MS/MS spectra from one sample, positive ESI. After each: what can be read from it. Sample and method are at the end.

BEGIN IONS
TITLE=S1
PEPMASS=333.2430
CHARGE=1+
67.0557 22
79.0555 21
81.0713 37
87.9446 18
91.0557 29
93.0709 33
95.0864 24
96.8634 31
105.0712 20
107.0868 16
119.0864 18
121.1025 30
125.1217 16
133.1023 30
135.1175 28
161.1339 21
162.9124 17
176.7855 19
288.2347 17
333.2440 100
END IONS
The ion is C21H33O3+.
Candidates for C21H32O3 [M+H]+, with the chance of each: 0.13 oxymetholone, CC12CC(=CO)C(=O)CC1CCC1C2CCC2(C)C1CCC2(C)O; 0.12 5beta-dihydrodeoxycorticosterone, CC12CCC(=O)CC1CCC1C2CCC2(C)C(C(=O)CO)CCC12; 0.03 CC12CCC(=O)CC1CCC1C2CCC2(C)C1CCC21OCCO1; 0.72 none of these
Peak assignments: 333.2440 C21H33O3+ (precursor); 161.1339 C12H17+ (C9H16O3 lost); 135.1175 C10H15+ (C11H18O3 lost); 133.1023 C10H13+; 121.1025 C9H13+; 119.0864 C9H11+; 107.0868 C8H11+; 105.0712 C8H9+; 95.0864 C7H11+; 93.0709 C7H9+; 91.0557 C7H7+; 81.0713 C6H9+; 79.0555 C6H7+

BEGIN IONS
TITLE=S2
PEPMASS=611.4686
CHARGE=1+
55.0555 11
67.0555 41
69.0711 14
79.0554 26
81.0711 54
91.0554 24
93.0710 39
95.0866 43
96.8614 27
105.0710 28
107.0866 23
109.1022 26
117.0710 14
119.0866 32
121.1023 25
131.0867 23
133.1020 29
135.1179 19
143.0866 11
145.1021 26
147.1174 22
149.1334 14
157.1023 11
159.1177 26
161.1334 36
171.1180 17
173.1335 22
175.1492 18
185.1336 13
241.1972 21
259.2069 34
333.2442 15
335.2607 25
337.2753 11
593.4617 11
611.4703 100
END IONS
The ion is C39H63O5+.
Peak assignments: 611.4703 C39H63O5+ (precursor); 593.4617 C39H61O4+ (H2O lost); 337.2753 C21H37O3+; 335.2607 C21H35O3+; 333.2442 C21H33O3+; 259.2069 C18H27O+; 241.1972 C18H25+; 185.1336 C14H17+; 175.1492 C13H19+; 173.1335 C13H17+; 171.1180 C13H15+; 161.1334 C12H17+; 159.1177 C12H15+; 157.1023 C12H13+; 149.1334 C11H17+; 147.1174 C11H15+; 145.1021 C11H13+; 143.0866 C11H11+; 135.1179 C10H15+; 133.1020 C10H13+; 131.0867 C10H11+; 121.1023 C9H13+; 119.0866 C9H11+; 117.0710 C9H9+; 109.1022 C8H13+; 107.0866 C8H11+; 105.0710 C8H9+; 95.0866 C7H11+; 93.0710 C7H9+; 91.0554 C7H7+; 81.0711 C6H9+; 79.0554 C6H7+; 69.0711 C5H9+; 67.0555 C5H7+; 55.0555 C4H7+

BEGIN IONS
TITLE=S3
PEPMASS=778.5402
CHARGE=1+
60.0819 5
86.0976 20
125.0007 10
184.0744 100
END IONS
[M+H]+ of PC 36:6, C44H76NO8P (rule-based lipid annotation). Only the total of carbons and double bonds is known.
Peak assignments: 184.0744 C5H15NO4P+; 125.0007 C2H6O4P+; 86.0976 C5H12N+; 60.0819 C3H10N+

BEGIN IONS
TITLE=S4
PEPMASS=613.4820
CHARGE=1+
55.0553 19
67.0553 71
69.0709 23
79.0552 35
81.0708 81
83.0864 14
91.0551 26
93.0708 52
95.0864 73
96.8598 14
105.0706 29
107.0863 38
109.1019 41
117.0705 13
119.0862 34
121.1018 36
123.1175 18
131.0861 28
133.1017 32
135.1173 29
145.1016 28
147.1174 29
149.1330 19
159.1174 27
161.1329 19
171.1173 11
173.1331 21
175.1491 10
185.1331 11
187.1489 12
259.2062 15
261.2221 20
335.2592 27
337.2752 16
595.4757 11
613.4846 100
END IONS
The ion is C39H65O5+.
Peak assignments: 613.4846 C39H65O5+ (precursor); 595.4757 C39H63O4+ (H2O lost); 337.2752 C21H37O3+; 335.2592 C21H35O3+; 261.2221 C18H29O+; 259.2062 C18H27O+; 187.1489 C14H19+; 185.1331 C14H17+; 175.1491 C13H19+; 173.1331 C13H17+; 171.1173 C13H15+; 161.1329 C12H17+; 159.1174 C12H15+; 149.1330 C11H17+; 147.1174 C11H15+; 145.1016 C11H13+; 135.1173 C10H15+; 133.1017 C10H13+; 131.0861 C10H11+; 123.1175 C9H15+; 121.1018 C9H13+; 119.0862 C9H11+; 117.0705 C9H9+; 109.1019 C8H13+; 107.0863 C8H11+; 105.0706 C8H9+; 95.0864 C7H11+; 93.0708 C7H9+; 91.0551 C7H7+; 83.0864 C6H11+; 81.0708 C6H9+; 79.0552 C6H7+; 69.0709 C5H9+; 67.0553 C5H7+; 55.0553 C4H7+

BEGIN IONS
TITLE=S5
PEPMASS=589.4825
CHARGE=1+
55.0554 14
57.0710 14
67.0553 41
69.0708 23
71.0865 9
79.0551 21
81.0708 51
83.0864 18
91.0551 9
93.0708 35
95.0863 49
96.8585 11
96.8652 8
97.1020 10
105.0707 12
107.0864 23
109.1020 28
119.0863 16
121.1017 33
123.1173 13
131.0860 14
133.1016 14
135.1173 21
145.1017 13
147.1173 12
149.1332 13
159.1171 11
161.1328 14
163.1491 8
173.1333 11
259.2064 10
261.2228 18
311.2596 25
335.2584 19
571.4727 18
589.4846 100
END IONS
Level 4: C37H65O5+.
Peak assignments: 589.4846 C37H65O5+ (precursor); 571.4727 C37H63O4+ (H2O lost); 335.2584 C21H35O3+; 311.2596 C19H35O3+; 261.2228 C18H29O+; 259.2064 C18H27O+; 173.1333 C13H17+; 163.1491 C12H19+; 161.1328 C12H17+; 159.1171 C12H15+; 149.1332 C11H17+; 147.1173 C11H15+; 145.1017 C11H13+; 135.1173 C10H15+; 133.1016 C10H13+; 131.0860 C10H11+; 123.1173 C9H15+; 121.1017 C9H13+; 119.0863 C9H11+; 109.1020 C8H13+; 107.0864 C8H11+; 105.0707 C8H9+; 97.1020 C7H13+; 95.0863 C7H11+; 93.0708 C7H9+; 91.0551 C7H7+; 83.0864 C6H11+; 81.0708 C6H9+; 79.0551 C6H7+; 71.0865 C5H11+; 69.0708 C5H9+; 67.0553 C5H7+; 57.0710 C4H9+; 55.0554 C4H7+

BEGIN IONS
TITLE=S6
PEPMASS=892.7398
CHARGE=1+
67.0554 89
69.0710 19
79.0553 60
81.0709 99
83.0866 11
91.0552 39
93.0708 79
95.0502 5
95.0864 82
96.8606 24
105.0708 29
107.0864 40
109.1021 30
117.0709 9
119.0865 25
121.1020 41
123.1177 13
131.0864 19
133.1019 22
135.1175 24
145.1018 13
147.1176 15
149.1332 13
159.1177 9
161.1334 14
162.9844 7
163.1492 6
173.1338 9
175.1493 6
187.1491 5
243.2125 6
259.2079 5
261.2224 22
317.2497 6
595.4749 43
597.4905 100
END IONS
Lipid: TG 54:8 (C57H94O6, [M+NH4]+).
Peak assignments: 597.4905 C39H65O4+; 595.4749 C39H63O4+; 317.2497 C21H33O2+; 261.2224 C18H29O+; 259.2079 C18H27O+; 243.2125 C18H27+; 187.1491 C14H19+; 175.1493 C13H19+; 173.1338 C13H17+; 163.1492 C12H19+; 161.1334 C12H17+; 159.1177 C12H15+; 149.1332 C11H17+; 147.1176 C11H15+; 145.1018 C11H13+; 135.1175 C10H15+; 133.1019 C10H13+; 131.0864 C10H11+; 123.1177 C9H15+; 121.1020 C9H13+; 119.0865 C9H11+; 117.0709 C9H9+; 109.1021 C8H13+; 107.0864 C8H11+; 105.0708 C8H9+; 95.0864 C7H11+; 95.0502 C6H7O+; 93.0708 C7H9+; 91.0552 C7H7+; 83.0866 C6H11+; 81.0709 C6H9+; 79.0553 C6H7+; 69.0710 C5H9+; 67.0554 C5H7+

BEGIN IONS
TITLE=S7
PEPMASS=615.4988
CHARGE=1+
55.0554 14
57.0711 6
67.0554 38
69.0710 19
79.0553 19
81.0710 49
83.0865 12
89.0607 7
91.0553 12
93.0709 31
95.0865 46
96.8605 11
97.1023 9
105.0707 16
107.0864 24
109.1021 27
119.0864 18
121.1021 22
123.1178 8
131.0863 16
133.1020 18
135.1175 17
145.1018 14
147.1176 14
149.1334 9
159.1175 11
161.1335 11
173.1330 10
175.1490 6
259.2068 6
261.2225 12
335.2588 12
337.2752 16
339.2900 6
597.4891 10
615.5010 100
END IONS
The ion is C39H67O5+.
Peak assignments: 615.5010 C39H67O5+ (precursor); 597.4891 C39H65O4+ (H2O lost); 339.2900 C21H39O3+; 337.2752 C21H37O3+; 335.2588 C21H35O3+; 261.2225 C18H29O+; 259.2068 C18H27O+; 175.1490 C13H19+; 173.1330 C13H17+; 161.1335 C12H17+; 159.1175 C12H15+; 149.1334 C11H17+; 147.1176 C11H15+; 145.1018 C11H13+; 135.1175 C10H15+; 133.1020 C10H13+; 131.0863 C10H11+; 123.1178 C9H15+; 121.1021 C9H13+; 119.0864 C9H11+; 109.1021 C8H13+; 107.0864 C8H11+; 105.0707 C8H9+; 97.1023 C7H13+; 95.0865 C7H11+; 93.0709 C7H9+; 91.0553 C7H7+; 83.0865 C6H11+; 81.0710 C6H9+; 79.0553 C6H7+; 69.0710 C5H9+; 67.0554 C5H7+; 57.0711 C4H9+; 55.0554 C4H7+

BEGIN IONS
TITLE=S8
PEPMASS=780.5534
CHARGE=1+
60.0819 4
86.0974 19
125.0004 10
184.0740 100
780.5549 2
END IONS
Level 3: PC 36:5 | C44H78NO8P | [M+H]+.
Peak assignments: 780.5549 C44H79NO8P+ (precursor); 184.0740 C5H15NO4P+; 125.0004 C2H6O4P+; 86.0974 C5H12N+; 60.0819 C3H10N+

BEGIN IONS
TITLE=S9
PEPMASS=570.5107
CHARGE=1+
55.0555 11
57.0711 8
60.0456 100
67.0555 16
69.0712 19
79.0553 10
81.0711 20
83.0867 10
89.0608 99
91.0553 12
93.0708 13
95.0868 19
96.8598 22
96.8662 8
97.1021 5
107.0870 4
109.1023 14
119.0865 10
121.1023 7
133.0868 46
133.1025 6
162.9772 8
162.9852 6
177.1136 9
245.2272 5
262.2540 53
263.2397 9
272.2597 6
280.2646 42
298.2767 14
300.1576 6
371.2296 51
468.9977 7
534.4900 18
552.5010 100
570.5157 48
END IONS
The ion is C34H68NO5+.
Peak assignments: 570.5157 C34H68NO5+ (precursor); 552.5010 C34H66NO4+ (H2O lost); 534.4900 C34H64NO3+ (2 H2O lost); 298.2767 C18H36NO2+; 280.2646 C18H34NO+; 272.2597 C16H34NO2+; 262.2540 C18H32N+; 245.2272 C18H29+; 133.1025 C10H13+; 121.1023 C9H13+; 119.0865 C9H11+; 109.1023 C8H13+; 97.1021 C7H13+; 95.0868 C7H11+; 93.0708 C7H9+; 91.0553 C7H7+; 83.0867 C6H11+; 81.0711 C6H9+; 79.0553 C6H7+; 69.0712 C5H9+; 67.0555 C5H7+; 60.0456 C2H6NO+; 57.0711 C4H9+; 55.0555 C4H7+

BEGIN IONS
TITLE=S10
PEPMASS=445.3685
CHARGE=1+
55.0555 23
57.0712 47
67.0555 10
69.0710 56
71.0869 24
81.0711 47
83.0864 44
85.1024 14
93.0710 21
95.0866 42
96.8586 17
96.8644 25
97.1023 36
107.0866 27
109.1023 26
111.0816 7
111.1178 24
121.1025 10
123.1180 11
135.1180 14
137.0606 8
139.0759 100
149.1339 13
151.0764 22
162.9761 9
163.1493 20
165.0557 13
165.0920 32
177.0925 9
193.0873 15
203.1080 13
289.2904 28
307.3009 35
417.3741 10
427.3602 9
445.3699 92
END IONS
The ion is C29H49O3+.
Peak assignments: 445.3699 C29H49O3+ (precursor); 427.3602 C29H47O2+ (H2O lost); 417.3741 C28H49O2+ (CO lost); 307.3009 C21H39O+ (C8H10O2 lost); 289.2904 C21H37+ (C8H12O3 lost); 203.1080 C13H15O2+; 193.0873 C11H13O3+; 177.0925 C11H13O2+; 165.0920 C10H13O2+; 165.0557 C9H9O3+; 163.1493 C12H19+; 151.0764 C9H11O2+; 149.1339 C11H17+; 139.0759 C8H11O2+; 137.0606 C8H9O2+; 135.1180 C10H15+; 123.1180 C9H15+; 121.1025 C9H13+; 111.1178 C8H15+; 111.0816 C7H11O+; 109.1023 C8H13+; 107.0866 C8H11+; 97.1023 C7H13+; 95.0866 C7H11+; 93.0710 C7H9+; 85.1024 C6H13+; 83.0864 C6H11+; 81.0711 C6H9+; 71.0869 C5H11+; 69.0710 C5H9+; 67.0555 C5H7+; 57.0712 C4H9+; 55.0555 C4H7+
